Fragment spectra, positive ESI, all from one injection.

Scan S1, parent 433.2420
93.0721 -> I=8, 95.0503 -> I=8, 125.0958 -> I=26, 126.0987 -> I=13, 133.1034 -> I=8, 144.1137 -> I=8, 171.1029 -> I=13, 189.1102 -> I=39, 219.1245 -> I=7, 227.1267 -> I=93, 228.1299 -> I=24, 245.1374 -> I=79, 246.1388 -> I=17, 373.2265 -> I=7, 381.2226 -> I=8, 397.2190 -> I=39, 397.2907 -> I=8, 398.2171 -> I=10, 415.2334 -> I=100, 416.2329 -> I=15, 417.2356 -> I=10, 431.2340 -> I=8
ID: Ion formula probably C21H37O9+. RT = 4.5 min.
Assigned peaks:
95.0503 = C6H7O+
125.0958 = C8H13O+
171.1029 = C9H15O3+
189.1102 = C9H17O4+
219.1245 = C10H19O5+
227.1267 = C12H19O4+
245.1374 = C12H21O5+ (C9H16O4 lost)
397.2190 = C21H33O7+ (2 H2O lost)
415.2334 = C21H35O8+ (H2O lost)

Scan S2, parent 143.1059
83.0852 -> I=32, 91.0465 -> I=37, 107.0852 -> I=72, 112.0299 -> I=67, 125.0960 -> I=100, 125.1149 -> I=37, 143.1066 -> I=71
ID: Ion C8H15O2+, likely [M+H]+ of C8H14O2; structure open. RT = 2.8 min.
Assigned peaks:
83.0852 = C6H11+ (C2H4O2 lost)
107.0852 = C8H11+ (2 H2O lost)
125.0960 = C8H13O+ (H2O lost)
143.1066 = precursor
Chance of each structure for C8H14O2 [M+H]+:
gamma-Octanolactone, CCCCC1CCC(=O)O1 0.45
1-methyl-4-methylidenecyclohexane-1,3-diol, C=C1CCC(C)(O)CC1O 0.07
3-(2-hydroxypropan-2-yl)cyclopentan-1-one, CC(C)(O)C1CCC(=O)C1 0.03
none of these 0.45

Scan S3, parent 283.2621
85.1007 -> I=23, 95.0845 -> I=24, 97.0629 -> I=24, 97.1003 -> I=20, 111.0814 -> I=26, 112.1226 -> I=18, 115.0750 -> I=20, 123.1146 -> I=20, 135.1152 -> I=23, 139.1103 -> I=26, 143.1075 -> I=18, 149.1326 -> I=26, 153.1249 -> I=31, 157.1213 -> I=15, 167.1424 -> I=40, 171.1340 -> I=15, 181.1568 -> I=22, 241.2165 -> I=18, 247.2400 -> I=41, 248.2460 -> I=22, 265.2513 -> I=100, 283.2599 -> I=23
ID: Ion formula C18H35O2+; adduct and structure open. May be an in-source fragment. RT = 8.0 min.
Assigned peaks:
85.1007 = C6H13+ (C12H22O2 lost)
95.0845 = C7H11+ (C11H24O2 lost)
97.1003 = C7H13+ (C11H22O2 lost)
111.0814 = C7H11O+ (C11H24O lost)
115.0750 = C6H11O2+ (C12H24 lost)
135.1152 = C10H15+ (C8H20O2 lost)
139.1103 = C9H15O+ (C9H20O lost)
143.1075 = C8H15O2+ (C10H20 lost)
149.1326 = C11H17+ (C7H18O2 lost)
157.1213 = C9H17O2+ (C9H18 lost)
167.1424 = C11H19O+ (C7H16O lost)
241.2165 = C15H29O2+ (C3H6 lost)
247.2400 = C18H31+ (2 H2O lost)
265.2513 = C18H33O+ (H2O lost)
283.2599 = precursor

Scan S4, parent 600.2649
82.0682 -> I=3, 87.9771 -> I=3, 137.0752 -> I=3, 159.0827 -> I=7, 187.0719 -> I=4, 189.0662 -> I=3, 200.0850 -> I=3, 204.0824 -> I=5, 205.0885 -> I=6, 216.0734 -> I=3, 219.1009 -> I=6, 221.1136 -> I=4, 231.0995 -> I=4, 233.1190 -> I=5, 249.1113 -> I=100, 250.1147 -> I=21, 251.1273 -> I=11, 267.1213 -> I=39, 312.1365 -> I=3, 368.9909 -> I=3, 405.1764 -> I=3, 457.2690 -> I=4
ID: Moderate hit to Lyoniresinol 9'-glucoside, COc1cc(C2c3c(cc(OC)c(O)c3OC)CC(CO)C2COC2OC(CO)C(O)C(O)C2O)cc(OC)c1O; C28H38O13 as [M+NH4]+. The formula is firmer than the structure. The isomer COc1cc(C2c3cc(OC)c(OC4OC(CO)C(O)C(O)C4O)c(OC)c3CC(CO)C2CO)cc(OC)c1O fits about as well. Compound class: Lignans, neolignans and related compounds > Lignan glycosides. RT = 2.8 min.
Assigned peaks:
204.0824 = C15H10N+
219.1009 = C13H15O3+
231.0995 = C14H15O3+
249.1113 = C14H17O4+
251.1273 = C14H19O4+
267.1213 = C14H19O5+

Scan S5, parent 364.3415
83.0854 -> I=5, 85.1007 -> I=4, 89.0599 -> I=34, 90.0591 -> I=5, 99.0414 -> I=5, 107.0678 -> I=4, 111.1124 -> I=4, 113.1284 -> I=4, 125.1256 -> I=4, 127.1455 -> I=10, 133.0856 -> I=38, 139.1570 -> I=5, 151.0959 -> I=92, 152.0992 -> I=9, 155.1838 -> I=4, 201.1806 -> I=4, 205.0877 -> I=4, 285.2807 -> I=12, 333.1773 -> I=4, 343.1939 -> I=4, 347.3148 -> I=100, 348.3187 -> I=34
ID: Ion C20H46NO4+, likely [M+NH4]+ of C20H42O4; structure open. Likely class: Organooxygen compounds. RT = 7.6 min.
Assigned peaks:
83.0854 = C6H11+
85.1007 = C6H13+
151.0959 = C6H15O4+
285.2807 = C18H37O2+ (C2H9NO2 lost)
347.3148 = C20H43O4+ (NH3 lost)
Chance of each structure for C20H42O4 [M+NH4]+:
2-[2-(2-tetradecoxyethoxy)ethoxy]ethanol, CCCCCCCCCCCCCCOCCOCCOCCO 0.47
none of these 0.53

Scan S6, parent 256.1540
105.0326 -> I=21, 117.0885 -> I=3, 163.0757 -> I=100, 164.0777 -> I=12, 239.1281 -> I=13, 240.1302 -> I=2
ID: Ion C13H22NO4+, likely [M+NH4]+ of C13H18O4; structure open. Likely class: Benzene and substituted derivatives. RT = 4.2 min.
Assigned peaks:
105.0326 = C7H5O+ (C6H17NO3 lost)
163.0757 = C10H11O2+ (C3H11NO2 lost)
239.1281 = C13H19O4+ (NH3 lost)
Chance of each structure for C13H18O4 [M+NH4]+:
1-(2-hydroxypropoxy)propan-2-yl benzoate, CC(O)COCC(C)OC(=O)c1ccccc1 0.28
1-(1-hydroxypropan-2-yloxy)propan-2-yl benzoate, CC(CO)OCC(C)OC(=O)c1ccccc1 0.09
2-(2-hydroxypropoxy)propyl benzoate, CC(O)COC(C)COC(=O)c1ccccc1 0.07
2-(1-hydroxypropan-2-yloxy)propyl benzoate, CC(CO)OC(C)COC(=O)c1ccccc1 0.03
none of these 0.53

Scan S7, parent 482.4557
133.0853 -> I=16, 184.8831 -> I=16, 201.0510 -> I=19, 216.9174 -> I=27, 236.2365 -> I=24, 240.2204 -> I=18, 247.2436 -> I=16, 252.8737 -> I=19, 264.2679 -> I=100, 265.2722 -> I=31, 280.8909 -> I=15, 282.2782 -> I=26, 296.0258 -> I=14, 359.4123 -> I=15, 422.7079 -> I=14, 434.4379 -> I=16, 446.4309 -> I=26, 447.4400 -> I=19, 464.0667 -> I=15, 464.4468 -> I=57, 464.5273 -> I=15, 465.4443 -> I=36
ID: Lipid: Cer 18:1;O2/12:0 (C30H59NO3, [M+H]+). RT = 9.2 min.
Assigned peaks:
236.2365 = C16H30N+
247.2436 = C18H31+
264.2679 = C18H34N+
282.2782 = C18H36NO+
434.4379 = C29H56NO+ (CH4O2 lost)
464.4468 = C30H58NO2+ (H2O lost)

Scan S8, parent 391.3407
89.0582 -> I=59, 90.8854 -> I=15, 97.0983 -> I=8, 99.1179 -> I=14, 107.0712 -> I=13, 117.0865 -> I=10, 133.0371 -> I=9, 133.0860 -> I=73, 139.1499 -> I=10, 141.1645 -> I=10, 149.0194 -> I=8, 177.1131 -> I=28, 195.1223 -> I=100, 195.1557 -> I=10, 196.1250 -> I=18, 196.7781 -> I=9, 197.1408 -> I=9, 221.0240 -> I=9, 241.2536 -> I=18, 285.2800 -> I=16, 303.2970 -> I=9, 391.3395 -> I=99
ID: Ion C22H47O5+, likely [M+H]+ of C22H46O5; structure open. Likely class: Organooxygen compounds. RT = 7.6 min.
Assigned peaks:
99.1179 = C7H15+
107.0712 = C4H11O3+
141.1645 = C10H21+
195.1223 = C8H19O5+ (C14H28 lost)
241.2536 = C16H33O+ (C6H14O4 lost)
285.2800 = C18H37O2+ (C4H10O3 lost)
391.3395 = precursor
Chance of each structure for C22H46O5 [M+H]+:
2-[2-[2-(2-tetradecoxyethoxy)ethoxy]ethoxy]ethanol, CCCCCCCCCCCCCCOCCOCCOCCOCCO 0.48
none of these 0.52

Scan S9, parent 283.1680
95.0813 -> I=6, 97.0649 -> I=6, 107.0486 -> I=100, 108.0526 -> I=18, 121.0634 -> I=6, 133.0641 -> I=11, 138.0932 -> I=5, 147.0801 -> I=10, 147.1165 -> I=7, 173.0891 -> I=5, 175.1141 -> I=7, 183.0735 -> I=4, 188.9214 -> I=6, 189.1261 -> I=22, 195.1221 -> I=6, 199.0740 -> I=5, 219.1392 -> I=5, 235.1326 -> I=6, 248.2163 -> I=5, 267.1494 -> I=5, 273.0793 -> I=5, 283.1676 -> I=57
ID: Ion formula C19H23O2+; adduct and structure open. RT = 4.5 min.
Assigned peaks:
97.0649 = C6H9O+ (C13H14O lost)
107.0486 = C7H7O+ (C12H16O lost)
121.0634 = C8H9O+ (C11H14O lost)
133.0641 = C9H9O+ (C10H14O lost)
147.0801 = C10H11O+ (C9H12O lost)
147.1165 = C11H15+ (C8H8O2 lost)
189.1261 = C13H17O+ (C6H6O lost)
199.0740 = C13H11O2+ (C6H12 lost)
219.1392 = C14H19O2+ (C5H4 lost)
283.1676 = precursor
Chance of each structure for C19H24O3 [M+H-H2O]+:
Centrolobol, Oc1ccc(CCCCC(O)CCc2ccc(O)cc2)cc1 0.10
none of these 0.90

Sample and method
Species: Homo sapiens
Mass spectrometer: maXis
Study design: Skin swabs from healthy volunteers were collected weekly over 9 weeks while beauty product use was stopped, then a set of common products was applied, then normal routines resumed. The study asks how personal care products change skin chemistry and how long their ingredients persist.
Sample metadata: material: skin swab, Foot; time: week 8; clinical group: healthy; method: C18 positive ESI, maXis Q-TOF; treatment: personal products resumed
Project: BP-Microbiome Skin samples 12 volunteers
